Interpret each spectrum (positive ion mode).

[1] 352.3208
S [15-50%] | 67.054 [C5H7+] 109.101 [C8H13+] 352.323 [C22H42NO2+ precursor] 312.326 123.117 [C9H15+] 83.085 [C6H11+] 69.070 [C5H9+]
VS [50-100%] | 335.294 [C22H39O2+ loss of NH3] 95.085 [C7H11+] 81.070 [C6H9+]
Annotation: Composition C22H42NO2+; not identified further. It comes off at 621 s.

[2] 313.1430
W [0-4%] | 92.058 57.070 239.148
M [4-15%] | 73.028 [C3H5O2+] 89.060 268.096 133.086
S [15-50%] | 149.023 [C8H5O3+ loss of C11H16O]
VS [50-100%] | 91.054 [C7H7+]
Annotation: Composition C19H21O4+; not identified further. It comes off at 621 s.

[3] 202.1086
M [4-15%] | 160.074 134.071 [C7H8N3+ loss of C3H4N2] 162.090 138.066 175.098 [C9H11N4+ loss of HCN] 79.029 [C4H3N2+ loss of C6H9N3]
S [15-50%] | 202.109 [C10H12N5+ precursor] 120.056 [C6H6N3+ loss of C4H6N2] 179.093
VS [50-100%] | 161.082 [C8H9N4+ loss of C2H3N]
Annotation: Composition C10H12N5+; not identified further. It comes off at 621 s.

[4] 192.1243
S [15-50%] | 149.082 [C7H9N4+ loss of C2H5N] 110.071 [C5H8N3+ loss of C4H6N2] 150.102 [C8H12N3+ loss of CH2N2] 109.076 [C6H9N2+ loss of C3H5N3] 111.079 175.098 [C9H11N4+ loss of NH3] 112.087 [C5H10N3+ loss of C4H4N2] 124.087 [C6H10N3+ loss of C3H4N2]
VS [50-100%] | 192.124 [C9H14N5+ precursor] 151.098 [C7H11N4+ loss of C2H3N]
Annotation: Composition C9H14N5+; not identified further. It comes off at 623 s.

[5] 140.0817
M [4-15%] | 97.076 [C5H9N2+ loss of HNCO] 123.091 116.972 95.060 [C5H7N2+ loss of CH3NO] 99.092
S [15-50%] | 99.055 [C4H7N2O+ loss of C2H3N] 58.029 [C2H4NO+ loss of C4H6N2]
VS [50-100%] | 98.071 [C4H8N3+ loss of C2H2O] 140.082 [C6H10N3O+ precursor] 122.071 [C6H8N3+ loss of H2O]
Annotation: Composition C6H10N3O+; not identified further. It comes off at 623 s.

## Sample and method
Source given for the study: built environment
Instrument: Q Exactive
Preparation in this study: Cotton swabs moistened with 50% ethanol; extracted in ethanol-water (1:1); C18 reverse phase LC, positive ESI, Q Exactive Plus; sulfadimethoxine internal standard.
Material: linoleum surface swab
Extract: 50% ethanol
Setting: research building
Method: C18 positive ESI Q Exactive Plus
Surface location: floor_Office
Project: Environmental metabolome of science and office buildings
